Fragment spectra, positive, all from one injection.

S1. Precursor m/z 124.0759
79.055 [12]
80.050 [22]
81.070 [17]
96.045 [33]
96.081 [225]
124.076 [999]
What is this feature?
The ion is C7H10NO+. Estimated probability 0.91. RT = 4.3 min.
Annotated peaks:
  124.076 precursor
  96.081 C6H10N+ (CO lost)
  96.045 C5H6NO+ (C2H4 lost)
  81.070 C6H9+ (HNCO lost)
  80.050 C5H6N+ (C2H4O lost)
  79.055 C6H7+ (CH3NO lost)

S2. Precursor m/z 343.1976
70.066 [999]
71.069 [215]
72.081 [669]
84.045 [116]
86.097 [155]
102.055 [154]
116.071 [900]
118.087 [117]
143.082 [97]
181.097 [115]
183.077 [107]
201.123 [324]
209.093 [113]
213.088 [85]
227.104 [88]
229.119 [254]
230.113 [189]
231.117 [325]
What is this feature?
C15H27N4O5+; most likely C15H26N4O5 as [M+H]+. No structure assigned. Estimated probability 0.96. RT = 4.4 min.
Annotated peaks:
  230.113 C9H16N3O4+
  229.119 C10H17N2O4+
  227.104 C10H15N2O4+
  213.088 C9H13N2O4+
  209.093 C10H13N2O3+
  201.123 C9H17N2O3+
  183.077 C8H11N2O3+
  181.097 C9H13N2O2+
  143.082 C6H11N2O2+
  118.087 C5H12NO2+
  116.071 C5H10NO2+
  102.055 C4H8NO2+
  86.097 C5H12N+
  84.045 C4H6NO+
  72.081 C4H10N+
  70.066 C4H8N+

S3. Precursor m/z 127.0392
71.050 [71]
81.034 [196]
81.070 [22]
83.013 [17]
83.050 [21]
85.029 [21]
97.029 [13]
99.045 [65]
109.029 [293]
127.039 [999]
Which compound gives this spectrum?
The ion is C6H7O3+. Estimated probability 1.00. RT = 4.1 min.
Annotated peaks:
  127.039 precursor
  109.029 C6H5O2+ (H2O lost)
  99.045 C5H7O2+ (CO lost)
  97.029 C5H5O2+ (CH2O lost)
  85.029 C4H5O2+ (C2H2O lost)
  83.050 C5H7O+ (CO2 lost)
  83.013 C4H3O2+ (C2H4O lost)
  81.034 C5H5O+ (CH2O2 lost)
  71.050 C4H7O+ (C2O2 lost)

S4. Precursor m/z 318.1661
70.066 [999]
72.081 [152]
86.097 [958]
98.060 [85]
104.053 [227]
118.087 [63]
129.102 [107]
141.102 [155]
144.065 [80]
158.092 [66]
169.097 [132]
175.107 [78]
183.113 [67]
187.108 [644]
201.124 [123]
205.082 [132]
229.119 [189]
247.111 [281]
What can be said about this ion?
C13H24N3O6+; most likely C13H23N3O6 as [M+H]+. No structure assigned. Estimated probability 0.97. RT = 4.2 min.
Annotated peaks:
  229.119 C10H17N2O4+ (C3H7NO2 lost)
  205.082 C7H13N2O5+
  201.124 C9H17N2O3+
  187.108 C8H15N2O3+
  183.113 C9H15N2O2+
  169.097 C8H13N2O2+
  158.092 C6H12N3O2+
  144.065 C6H10NO3+
  141.102 C7H13N2O+
  129.102 C6H13N2O+
  118.087 C5H12NO2+
  98.060 C5H8NO+
  86.097 C5H12N+
  72.081 C4H10N+
  70.066 C4H8N+

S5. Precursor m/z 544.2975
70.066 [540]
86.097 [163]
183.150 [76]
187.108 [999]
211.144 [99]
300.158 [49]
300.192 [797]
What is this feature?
C24H42N5O9+; most likely C24H41N5O9 as [M+H]+. No structure assigned. Estimated probability 0.98. RT = 4.8 min.
Annotated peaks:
  300.192 C14H26N3O4+
  211.144 C11H19N2O2+
  187.108 C8H15N2O3+
  183.150 C10H19N2O+
  86.097 C5H12N+
  70.066 C4H8N+

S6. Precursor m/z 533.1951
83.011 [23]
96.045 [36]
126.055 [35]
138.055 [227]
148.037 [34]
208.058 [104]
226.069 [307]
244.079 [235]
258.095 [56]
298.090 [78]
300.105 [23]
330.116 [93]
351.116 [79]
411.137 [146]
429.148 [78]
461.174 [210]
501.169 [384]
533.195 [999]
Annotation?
C20H34N2NaO13+; most likely C20H34N2O13 as [M+Na]+. No structure assigned. Likely class: Organooxygen compounds. Estimated probability 0.99. RT = 4.2 min.
Ranked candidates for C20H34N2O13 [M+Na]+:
  18% COC1OC(CO)C(OC2OC(CO)C(O)C(O)C2NC(C)=O)C(OC(C)C(=O)O)C1NC(C)=O (in silico)
  82% not listed
Annotated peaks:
  533.195 precursor
  501.169 C19H30N2NaO12+ (CH4O lost)
  461.174 C17H30N2NaO11+ (C3H4O2 lost)
  429.148 C16H26N2NaO10+
  411.137 C16H24N2NaO9+
  351.116 C14H20N2NaO7+
  330.116 C12H21NNaO8+
  300.105 C11H19NNaO7+
  298.090 C11H17NNaO7+
  258.095 C9H17NNaO6+
  244.079 C8H15NNaO6+
  226.069 C8H13NNaO5+
  208.058 C8H11NNaO4+
  148.037 C6H7NNaO2+
  138.055 C7H8NO2+
  126.055 C6H8NO2+
  96.045 C5H6NO+
  83.011 C2H4NaO2+

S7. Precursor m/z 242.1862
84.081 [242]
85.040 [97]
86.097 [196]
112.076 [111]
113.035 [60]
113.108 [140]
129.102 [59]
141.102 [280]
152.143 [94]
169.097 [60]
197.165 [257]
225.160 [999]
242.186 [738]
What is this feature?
C12H24N3O2+; most likely C12H23N3O2 as [M+H]+. No structure assigned. Estimated probability 0.74. RT = 4.5 min.
Ranked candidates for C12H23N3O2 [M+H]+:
  40% 3-(4-aminobutyl)-6-(2-methylpropyl)piperazine-2,5-dione, CC(C)CC1NC(=O)C(CCCCN)NC1=O
  10% 3-(4-aminobutyl)-6-[(2S)-butan-2-yl]piperazine-2,5-dione, CCC(C)C1NC(=O)C(CCCCN)NC1=O (in silico)
  50% not listed
Annotated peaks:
  242.186 precursor
  225.160 C12H21N2O2+ (NH3 lost)
  197.165 C11H21N2O+ (CH3NO lost)
  169.097 C8H13N2O2+ (C4H11N lost)
  152.143 C10H18N+ (C2H6N2O2 lost)
  141.102 C7H13N2O+
  129.102 C6H13N2O+
  113.108 C6H13N2+
  113.035 C4H5N2O2+
  112.076 C6H10NO+
  86.097 C5H12N+
  85.040 C3H5N2O+
  84.081 C5H10N+

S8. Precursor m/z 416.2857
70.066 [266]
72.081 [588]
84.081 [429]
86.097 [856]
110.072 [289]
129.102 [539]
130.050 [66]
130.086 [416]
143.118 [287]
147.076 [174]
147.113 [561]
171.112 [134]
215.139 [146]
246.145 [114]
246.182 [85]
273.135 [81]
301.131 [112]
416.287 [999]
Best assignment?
C19H38N5O5+; most likely C19H37N5O5 as [M+H]+. No structure assigned. Likely class: Polypeptides. Estimated probability 0.97. RT = 4.2 min.
Annotated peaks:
  416.287 precursor
  246.182 C11H24N3O3+
  246.145 C10H20N3O4+
  215.139 C10H19N2O3+
  171.112 C8H15N2O2+
  147.113 C6H15N2O2+
  147.076 C5H11N2O3+
  143.118 C7H15N2O+
  130.086 C6H12NO2+
  130.050 C5H8NO3+
  129.102 C6H13N2O+
  110.072 C5H8N3+
  86.097 C5H12N+
  84.081 C5H10N+
  72.081 C4H10N+
  70.066 C4H8N+

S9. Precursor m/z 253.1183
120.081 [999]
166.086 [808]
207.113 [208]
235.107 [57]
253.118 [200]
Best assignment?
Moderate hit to Ser-phe, c1cccc(CC(NC(=O)C(N)CO)C(=O)O)c1; C12H16N2O4 as [M+H]+. The formula is firmer than the structure. Class: Organic acids and derivatives > Carboxylic acids and derivatives. RT = 5.1 min.
Annotated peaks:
  253.118 precursor
  235.107 C12H15N2O3+ (H2O lost)
  207.113 C11H15N2O2+ (CH2O2 lost)
  166.086 C9H12NO2+ (C3H5NO2 lost)
  120.081 C8H10N+

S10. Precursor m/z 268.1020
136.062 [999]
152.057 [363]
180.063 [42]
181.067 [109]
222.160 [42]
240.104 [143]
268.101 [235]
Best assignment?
No confident match or formula. RT = 4.7 min

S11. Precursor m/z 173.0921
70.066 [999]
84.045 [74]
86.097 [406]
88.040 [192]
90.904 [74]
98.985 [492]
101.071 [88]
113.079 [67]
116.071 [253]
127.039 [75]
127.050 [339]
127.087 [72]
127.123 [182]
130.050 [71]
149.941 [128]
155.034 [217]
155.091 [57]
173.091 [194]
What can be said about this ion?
The ion is C7H13N2O3+. Likely class: Carboxylic acids and derivatives. Possibly formed in the source. Estimated probability 1.00. RT = 4.2 min.
Annotated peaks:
  173.091 precursor
  130.050 C5H8NO3+ (C2H5N lost)
  127.087 C6H11N2O+ (CH2O2 lost)
  127.050 C5H7N2O2+ (C2H6O lost)
  127.039 C6H7O3+ (CH6N2 lost)
  116.071 C5H10NO2+ (C2H3NO lost)
  101.071 C4H9N2O+ (C3H4O2 lost)
  88.040 C3H6NO2+ (C4H7NO lost)
  86.097 C5H12N+ (C2HNO3 lost)
  84.045 C4H6NO+ (C3H7NO2 lost)
  70.066 C4H8N+

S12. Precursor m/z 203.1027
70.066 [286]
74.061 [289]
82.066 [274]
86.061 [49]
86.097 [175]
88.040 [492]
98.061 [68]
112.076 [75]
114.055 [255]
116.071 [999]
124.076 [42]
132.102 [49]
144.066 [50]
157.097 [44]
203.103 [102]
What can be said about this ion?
The ion is C8H15N2O4+. Estimated probability 0.98. RT = 4.7 min.
Annotated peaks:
  203.103 precursor
  157.097 C7H13N2O2+ (CH2O2 lost)
  144.066 C6H10NO3+ (C2H5NO lost)
  132.102 C6H14NO2+ (C2HNO2 lost)
  124.076 C7H10NO+ (CH5NO3 lost)
  116.071 C5H10NO2+ (C3H5NO2 lost)
  114.055 C5H8NO2+ (C3H7NO2 lost)
  112.076 C6H10NO+ (C2H5NO3 lost)
  98.061 C5H8NO+
  88.040 C3H6NO2+
  86.097 C5H12N+
  86.061 C4H8NO+
  82.066 C5H8N+
  74.061 C3H8NO+
  70.066 C4H8N+

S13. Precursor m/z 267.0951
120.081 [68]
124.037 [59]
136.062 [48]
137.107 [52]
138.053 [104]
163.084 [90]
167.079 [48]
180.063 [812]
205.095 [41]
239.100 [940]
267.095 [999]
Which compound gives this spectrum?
The ion is C10H16N2NaO5+. This ion alone may not settle the call. Estimated probability 0.95. RT = 4.6 min.
Annotated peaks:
  267.095 precursor
  239.100 C9H16N2NaO4+ (CO lost)
  205.095 C9H14N2NaO2+ (CH2O3 lost)
  180.063 C7H11NNaO3+ (C3H5NO2 lost)
  167.079 C6H12N2NaO2+
  163.084 C7H12N2NaO+
  138.053 C5H9NNaO2+
  137.107 C8H13N2+
  124.037 C4H7NNaO2+
  120.081 C8H10N+

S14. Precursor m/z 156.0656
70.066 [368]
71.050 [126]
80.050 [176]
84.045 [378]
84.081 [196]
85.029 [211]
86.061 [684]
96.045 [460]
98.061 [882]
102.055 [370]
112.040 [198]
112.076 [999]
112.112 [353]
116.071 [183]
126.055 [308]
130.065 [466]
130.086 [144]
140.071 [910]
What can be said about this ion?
The ion is C7H10NO3+. Estimated probability 1.00. RT = 5.0 min.
Annotated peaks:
  126.055 C6H8NO2+ (CH2O lost)
  112.076 C6H10NO+ (CO2 lost)
  112.040 C5H6NO2+ (C2H4O lost)
  102.055 C4H8NO2+ (C3H2O lost)
  98.061 C5H8NO+ (C2H2O2 lost)
  96.045 C5H6NO+ (C2H4O2 lost)
  86.061 C4H8NO+ (C3H2O2 lost)
  85.029 C4H5O2+ (C3H5NO lost)
  84.081 C5H10N+ (C2O3 lost)
  84.045 C4H6NO+ (C3H4O2 lost)
  80.050 C5H6N+ (C2H4O3 lost)
  71.050 C4H7O+ (C3H3NO2 lost)
  70.066 C4H8N+ (C3H2O3 lost)

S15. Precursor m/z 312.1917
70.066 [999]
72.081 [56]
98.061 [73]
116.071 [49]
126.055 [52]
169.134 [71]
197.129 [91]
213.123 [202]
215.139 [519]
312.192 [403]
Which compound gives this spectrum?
C15H26N3O4+; most likely C15H25N3O4 as [M+H]+. No structure assigned. Likely class: Polypeptides. Estimated probability 1.00. RT = 5.1 min.
Ranked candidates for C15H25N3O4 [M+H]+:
  39% Pro-Pro-Val, CC(C)C(NC(=O)C1CCCN1C(=O)C1CCCN1)C(=O)O
  11% Val-pro-pro, CC(C)C(N)C(=O)N1CCCC1C(=O)N1CCCC1C(=O)O
  7% Pro-Val-Pro, CC(C)C(NC(=O)C1CCCN1)C(=O)N1CCCC1C(=O)O
  43% not listed
Annotated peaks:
  312.192 precursor
  215.139 C10H19N2O3+ (C5H7NO lost)
  213.123 C10H17N2O3+ (C5H9NO lost)
  197.129 C10H17N2O2+
  169.134 C9H17N2O+
  126.055 C6H8NO2+
  116.071 C5H10NO2+
  98.061 C5H8NO+
  72.081 C4H10N+
  70.066 C4H8N+

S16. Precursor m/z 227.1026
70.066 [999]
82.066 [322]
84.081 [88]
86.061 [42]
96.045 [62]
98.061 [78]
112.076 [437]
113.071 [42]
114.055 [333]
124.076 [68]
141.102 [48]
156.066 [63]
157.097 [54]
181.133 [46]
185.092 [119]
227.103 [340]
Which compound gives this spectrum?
The ion is C10H15N2O4+. Likely class: Carboxylic acids and derivatives. Estimated probability 0.99. RT = 4.8 min.
Annotated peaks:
  227.103 precursor
  185.092 C8H13N2O3+ (C2H2O lost)
  157.097 C7H13N2O2+ (C3H2O2 lost)
  156.066 C7H10NO3+ (C3H5NO lost)
  141.102 C7H13N2O+ (C3H2O3 lost)
  124.076 C7H10NO+
  114.055 C5H8NO2+
  113.071 C5H9N2O+
  112.076 C6H10NO+
  98.061 C5H8NO+
  96.045 C5H6NO+
  86.061 C4H8NO+
  84.081 C5H10N+
  82.066 C5H8N+
  70.066 C4H8N+

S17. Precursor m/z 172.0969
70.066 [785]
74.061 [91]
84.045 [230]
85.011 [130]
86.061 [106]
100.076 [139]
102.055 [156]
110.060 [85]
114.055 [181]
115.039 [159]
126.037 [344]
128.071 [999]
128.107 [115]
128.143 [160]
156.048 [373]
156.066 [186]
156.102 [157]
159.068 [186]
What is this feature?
The ion is C8H14NO3+. Estimated probability 0.97. RT = 4.4 min.
Annotated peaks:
  156.066 C7H10NO3+ (CH4 lost)
  128.107 C7H14NO+ (CO2 lost)
  128.071 C6H10NO2+ (C2H4O lost)
  115.039 C5H7O3+ (C3H7N lost)
  114.055 C5H8NO2+ (C3H6O lost)
  110.060 C6H8NO+ (C2H6O2 lost)
  102.055 C4H8NO2+ (C4H6O lost)
  100.076 C5H10NO+ (C3H4O2 lost)
  86.061 C4H8NO+ (C4H6O2 lost)
  84.045 C4H6NO+ (C4H8O2 lost)
  74.061 C3H8NO+ (C5H6O2 lost)
  70.066 C4H8N+

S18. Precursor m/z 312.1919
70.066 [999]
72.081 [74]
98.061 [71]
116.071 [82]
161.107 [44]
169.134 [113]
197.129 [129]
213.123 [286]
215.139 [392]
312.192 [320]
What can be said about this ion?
C15H26N3O4+; most likely C15H25N3O4 as [M+H]+. No structure assigned. Likely class: Polypeptides. Estimated probability 1.00. RT = 4.7 min.
Ranked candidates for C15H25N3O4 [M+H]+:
  39% Pro-Pro-Val, CC(C)C(NC(=O)C1CCCN1C(=O)C1CCCN1)C(=O)O
  11% Val-pro-pro, CC(C)C(N)C(=O)N1CCCC1C(=O)N1CCCC1C(=O)O
  7% Pro-Val-Pro, CC(C)C(NC(=O)C1CCCN1)C(=O)N1CCCC1C(=O)O
  43% not listed
Annotated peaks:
  312.192 precursor
  215.139 C10H19N2O3+ (C5H7NO lost)
  213.123 C10H17N2O3+ (C5H9NO lost)
  197.129 C10H17N2O2+
  169.134 C9H17N2O+
  161.107 C10H13N2+
  116.071 C5H10NO2+
  98.061 C5H8NO+
  72.081 C4H10N+
  70.066 C4H8N+

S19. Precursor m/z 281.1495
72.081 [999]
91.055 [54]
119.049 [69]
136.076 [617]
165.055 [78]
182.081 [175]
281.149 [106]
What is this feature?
C14H20N2O4, seen as [M+H]+. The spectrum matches Val-Tyr, c1cc(O)ccc1CC(NC(=O)C(N)C(C)C)C(=O)O (MSI level 2). No standard was run, so an isomer is possible. Compound class: Organic acids and derivatives > Carboxylic acids and derivatives. RT = 4.5 min.
Annotated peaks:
  281.149 precursor
  182.081 C9H12NO3+ from *NC(Cc1ccc(O)cc1)C(=O)O
  165.055 C9H9O3+ from *C(Cc1ccc(O)cc1)C(=O)O
  136.076 C8H10NO+ tyrosine immonium
  119.049 C8H7O+
  91.055 C7H7+ benzyl/tropylium
  72.081 C4H10N+ valine immonium

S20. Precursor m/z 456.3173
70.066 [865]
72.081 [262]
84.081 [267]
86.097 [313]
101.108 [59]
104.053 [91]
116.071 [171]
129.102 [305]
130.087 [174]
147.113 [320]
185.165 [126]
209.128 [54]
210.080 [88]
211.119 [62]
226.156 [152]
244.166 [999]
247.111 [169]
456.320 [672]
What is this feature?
C22H42N5O5+; most likely C22H41N5O5 as [M+H]+. No structure assigned. Likely class: Polypeptides. Estimated probability 0.99. RT = 5.1 min.
Ranked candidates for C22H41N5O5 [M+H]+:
  4% CC(C)CC(N)C(=O)NC(C(=O)N1CCCC1C(=O)NC(CCCCN)C(=O)O)C(C)C (in silico)
  3% CCC(C)C(NC(=O)C(N)C(C)C)C(=O)N1CCCC1C(=O)NC(CCCCN)C(=O)O (in silico)
  3% CC(C)CC(NC(=O)C(N)C(C)C)C(=O)N1CCCC1C(=O)NC(CCCCN)C(=O)O (in silico)
  90% not listed
Annotated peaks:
  456.320 precursor
  244.166 C11H22N3O3+
  226.156 C11H20N3O2+
  211.119 C9H15N4O2+
  209.128 C11H17N2O2+
  185.165 C10H21N2O+
  147.113 C6H15N2O2+
  130.087 C6H12NO2+
  129.102 C6H13N2O+
  116.071 C5H10NO2+
  101.108 C5H13N2+
  86.097 C5H12N+
  84.081 C5H10N+
  72.081 C4H10N+
  70.066 C4H8N+

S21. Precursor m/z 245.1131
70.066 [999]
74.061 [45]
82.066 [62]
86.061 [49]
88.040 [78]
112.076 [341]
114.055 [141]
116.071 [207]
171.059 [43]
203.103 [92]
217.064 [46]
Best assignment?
C10H17N2O5+; most likely C10H16N2O5 as [M+H]+. No structure assigned. Likely class: Carboxylic acids and derivatives. Estimated probability 0.98. RT = 4.5 min.
Ranked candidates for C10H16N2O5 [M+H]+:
  9% CC(=O)N1CCCC1C(=O)NC(CO)C(=O)O (in silico)
  3% Prolylglutamic acid, O=C(O)CCC(NC(=O)C1CCCN1)C(=O)O
  88% not listed
Annotated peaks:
  203.103 C8H15N2O4+ (C2H2O lost)
  116.071 C5H10NO2+
  114.055 C5H8NO2+
  112.076 C6H10NO+
  88.040 C3H6NO2+
  86.061 C4H8NO+
  82.066 C5H8N+
  74.061 C3H8NO+
  70.066 C4H8N+

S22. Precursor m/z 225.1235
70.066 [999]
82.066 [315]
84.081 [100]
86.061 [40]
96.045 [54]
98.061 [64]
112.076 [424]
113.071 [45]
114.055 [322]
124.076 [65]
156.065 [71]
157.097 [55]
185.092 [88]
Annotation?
The ion is C11H17N2O3+. Likely class: Carboxylic acids and derivatives. Estimated probability 0.98. RT = 5.0 min.
Annotated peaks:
  185.092 C8H13N2O3+ (C3H4 lost)
  157.097 C7H13N2O2+ (C4H4O lost)
  156.065 C7H10NO3+ (C4H7N lost)
  124.076 C7H10NO+
  114.055 C5H8NO2+
  113.071 C5H9N2O+
  112.076 C6H10NO+
  98.061 C5H8NO+
  96.045 C5H6NO+
  86.061 C4H8NO+
  84.081 C5H10N+
  82.066 C5H8N+
  70.066 C4H8N+

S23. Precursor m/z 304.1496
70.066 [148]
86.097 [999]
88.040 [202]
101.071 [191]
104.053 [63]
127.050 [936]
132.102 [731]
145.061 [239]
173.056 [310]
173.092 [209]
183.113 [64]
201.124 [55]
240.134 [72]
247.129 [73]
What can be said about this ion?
C12H22N3O6+; most likely C12H21N3O6 as [M+H]+. No structure assigned. Estimated probability 0.98. RT = 4.2 min.
Ranked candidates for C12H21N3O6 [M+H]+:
  11% Gly-Asp-Leu, CC(C)CC(NC(=O)C(CC(=O)O)NC(=O)CN)C(=O)O
  11% Gly-Asp-Ile, CCC(C)C(NC(=O)C(CC(=O)O)NC(=O)CN)C(=O)O
  78% not listed
Annotated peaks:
  247.129 C10H19N2O5+ (C2H3NO lost)
  240.134 C11H18N3O3+ (CH2O2 + H2O lost)
  201.124 C9H17N2O3+
  183.113 C9H15N2O2+
  173.092 C7H13N2O3+
  173.056 C6H9N2O4+
  145.061 C5H9N2O3+
  132.102 C6H14NO2+
  127.050 C5H7N2O2+
  101.071 C4H9N2O+
  88.040 C3H6NO2+
  86.097 C5H12N+
  70.066 C4H8N+

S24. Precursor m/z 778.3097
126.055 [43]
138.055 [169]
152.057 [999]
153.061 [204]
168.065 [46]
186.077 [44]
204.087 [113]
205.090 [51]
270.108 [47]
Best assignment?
Not annotated. RT = 4.2 min

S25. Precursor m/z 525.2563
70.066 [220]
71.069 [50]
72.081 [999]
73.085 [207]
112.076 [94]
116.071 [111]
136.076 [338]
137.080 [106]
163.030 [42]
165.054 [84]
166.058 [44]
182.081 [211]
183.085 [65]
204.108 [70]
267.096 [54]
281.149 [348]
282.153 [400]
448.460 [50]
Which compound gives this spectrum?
No annotation. RT = 4.6 min

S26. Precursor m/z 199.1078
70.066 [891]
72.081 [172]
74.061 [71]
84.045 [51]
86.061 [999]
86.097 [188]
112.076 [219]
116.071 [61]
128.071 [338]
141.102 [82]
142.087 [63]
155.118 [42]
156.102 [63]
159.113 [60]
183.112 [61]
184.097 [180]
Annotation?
The ion is C9H15N2O3+. Estimated probability 1.00. RT = 4.4 min.
Annotated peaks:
  156.102 C8H14NO2+ (HNCO lost)
  155.118 C8H15N2O+ (CO2 lost)
  142.087 C7H12NO2+ (C2H3NO lost)
  141.102 C7H13N2O+ (C2H2O2 lost)
  128.071 C6H10NO2+ (C3H5NO lost)
  116.071 C5H10NO2+ (C4H5NO lost)
  112.076 C6H10NO+ (C3H5NO2 lost)
  86.097 C5H12N+
  86.061 C4H8NO+
  84.045 C4H6NO+
  74.061 C3H8NO+
  72.081 C4H10N+
  70.066 C4H8N+

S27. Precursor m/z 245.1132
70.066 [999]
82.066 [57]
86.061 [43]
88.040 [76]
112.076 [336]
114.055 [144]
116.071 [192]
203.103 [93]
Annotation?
C10H17N2O5+; most likely C10H16N2O5 as [M+H]+. No structure assigned. Likely class: Carboxylic acids and derivatives. Estimated probability 0.98. RT = 4.9 min.
Ranked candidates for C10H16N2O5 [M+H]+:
  9% CC(=O)N1CCCC1C(=O)NC(CO)C(=O)O (in silico)
  3% Prolylglutamic acid, O=C(O)CCC(NC(=O)C1CCCN1)C(=O)O
  88% not listed
Annotated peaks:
  203.103 C8H15N2O4+ (C2H2O lost)
  116.071 C5H10NO2+
  114.055 C5H8NO2+
  112.076 C6H10NO+
  88.040 C3H6NO2+
  86.061 C4H8NO+
  82.066 C5H8N+
  70.066 C4H8N+

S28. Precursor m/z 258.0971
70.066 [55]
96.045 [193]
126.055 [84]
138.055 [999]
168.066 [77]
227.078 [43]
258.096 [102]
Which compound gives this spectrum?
The ion is C11H16NO6+. Estimated probability 0.98. RT = 4.7 min.
Ranked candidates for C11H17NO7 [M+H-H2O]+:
  25% C=CC(=O)N(C(C)=O)C1C(O)OC(CO)C(O)C1O
  3% CC(O)=NC1C2OCC(O2)C(O)C1OC(C)C(=O)O
  72% not listed
Annotated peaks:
  258.096 precursor
  168.066 C8H10NO3+ (C3H6O3 lost)
  138.055 C7H8NO2+
  126.055 C6H8NO2+
  96.045 C5H6NO+
  70.066 C4H8N+

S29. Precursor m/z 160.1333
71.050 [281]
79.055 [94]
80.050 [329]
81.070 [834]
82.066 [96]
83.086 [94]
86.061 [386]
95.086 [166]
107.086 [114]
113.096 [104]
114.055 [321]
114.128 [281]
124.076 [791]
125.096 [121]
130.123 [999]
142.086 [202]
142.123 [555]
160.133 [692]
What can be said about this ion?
The ion is C8H18NO2+. Estimated probability 1.00. RT = 4.9 min.
Annotated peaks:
  160.133 precursor
  142.123 C8H16NO+ (H2O lost)
  130.123 C7H16NO+ (CH2O lost)
  125.096 C8H13O+ (H2O + NH3 lost)
  114.128 C7H16N+ (CH2O2 lost)
  113.096 C7H13O+ (CH5NO lost)
  107.086 C8H11+ (2 H2O + NH3 lost)
  95.086 C7H11+ (CH7NO2 lost)
  86.061 C4H8NO+ (C4H10O lost)
  83.086 C6H11+ (C2H7NO2 lost)
  82.066 C5H8N+ (C3H10O2 lost)
  81.070 C6H9+ (C2H9NO2 lost)
  80.050 C5H6N+ (C3H12O2 lost)
  79.055 C6H7+ (C2H11NO2 lost)
  71.050 C4H7O+ (C4H11NO lost)

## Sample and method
Source: Streptomyces clavuligerus
Strain: ATCC 27064
Genotype: wild type
Data set: Streptomyces clavuligerus Lab
